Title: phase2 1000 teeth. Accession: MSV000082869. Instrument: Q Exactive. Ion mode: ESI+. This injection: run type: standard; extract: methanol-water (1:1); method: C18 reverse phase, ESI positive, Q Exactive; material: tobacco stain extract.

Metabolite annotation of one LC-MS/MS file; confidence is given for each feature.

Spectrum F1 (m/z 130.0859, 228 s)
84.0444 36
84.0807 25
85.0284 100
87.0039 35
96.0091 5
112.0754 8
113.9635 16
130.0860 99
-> Ion formula C6H12NO2+; adduct and structure open. Confidence 1.00.
Peak formulas, by exact mass: m/z 130.0860 precursor; m/z 112.0754 C6H10NO+; m/z 85.0284 C4H5O2+; m/z 84.0807 C5H10N+; m/z 84.0444 C4H6NO+

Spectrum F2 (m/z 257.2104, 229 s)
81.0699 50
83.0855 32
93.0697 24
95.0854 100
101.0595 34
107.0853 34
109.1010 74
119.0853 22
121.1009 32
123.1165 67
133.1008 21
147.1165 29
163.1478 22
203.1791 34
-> Ion formula C15H29O3+; adduct and structure open. Confidence 0.99.
Peak formulas, by exact mass: m/z 203.1791 C15H23+; m/z 163.1478 C12H19+; m/z 133.1008 C10H13+; m/z 123.1165 C9H15+; m/z 121.1009 C9H13+; m/z 119.0853 C9H11+; m/z 109.1010 C8H13+; m/z 107.0853 C8H11+; m/z 101.0595 C5H9O2+; m/z 95.0854 C7H11+; m/z 93.0697 C7H9+; m/z 83.0855 C6H11+; m/z 81.0699 C6H9+

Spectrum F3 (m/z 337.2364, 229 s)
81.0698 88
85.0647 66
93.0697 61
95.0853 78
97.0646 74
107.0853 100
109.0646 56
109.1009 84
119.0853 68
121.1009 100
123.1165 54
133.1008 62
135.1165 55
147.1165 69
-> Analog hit: 6-Oxocativic acid | CC1=CC(=O)C2C(C)(C)CCCC2(C)C1CCC(C)CC(=O)O | [M+H]+ | delta +15.9949 | +O. So [M+H]+ of C20H32O4. The scaffold is a hypothesis.
Peak formulas, by exact mass: m/z 147.1165 C11H15+; m/z 135.1165 C10H15+; m/z 133.1008 C10H13+; m/z 123.1165 C9H15+; m/z 121.1009 C9H13+; m/z 119.0853 C9H11+; m/z 109.1009 C8H13+; m/z 109.0646 C7H9O+; m/z 107.0853 C8H11+; m/z 97.0646 C6H9O+; m/z 95.0853 C7H11+; m/z 93.0697 C7H9+; m/z 81.0698 C6H9+

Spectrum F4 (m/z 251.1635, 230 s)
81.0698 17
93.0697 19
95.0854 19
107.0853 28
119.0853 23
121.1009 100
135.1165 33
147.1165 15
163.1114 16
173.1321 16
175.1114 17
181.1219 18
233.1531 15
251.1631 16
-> Ion C15H23O3+, likely [M+H]+ of C15H22O3; structure open. Confidence 0.84.
Peak formulas, by exact mass: m/z 251.1631 precursor; m/z 233.1531 C15H21O2+; m/z 181.1219 C11H17O2+; m/z 175.1114 C12H15O+; m/z 173.1321 C13H17+; m/z 163.1114 C11H15O+; m/z 147.1165 C11H15+; m/z 135.1165 C10H15+; m/z 121.1009 C9H13+; m/z 119.0853 C9H11+; m/z 107.0853 C8H11+; m/z 95.0854 C7H11+; m/z 93.0697 C7H9+; m/z 81.0698 C6H9+

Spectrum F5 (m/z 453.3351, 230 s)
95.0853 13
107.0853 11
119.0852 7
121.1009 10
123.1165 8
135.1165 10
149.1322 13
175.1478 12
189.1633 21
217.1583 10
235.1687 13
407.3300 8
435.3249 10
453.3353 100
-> Ion formula C30H45O3+; adduct and structure open. Likely class: Prenol lipids. Confidence 1.00.
Peak formulas, by exact mass: m/z 453.3353 precursor; m/z 435.3249 C30H43O2+; m/z 407.3300 C29H43O+; m/z 235.1687 C15H23O2+; m/z 217.1583 C15H21O+; m/z 189.1633 C14H21+; m/z 175.1478 C13H19+; m/z 149.1322 C11H17+; m/z 135.1165 C10H15+; m/z 123.1165 C9H15+; m/z 121.1009 C9H13+; m/z 119.0852 C9H11+; m/z 107.0853 C8H11+; m/z 95.0853 C7H11+
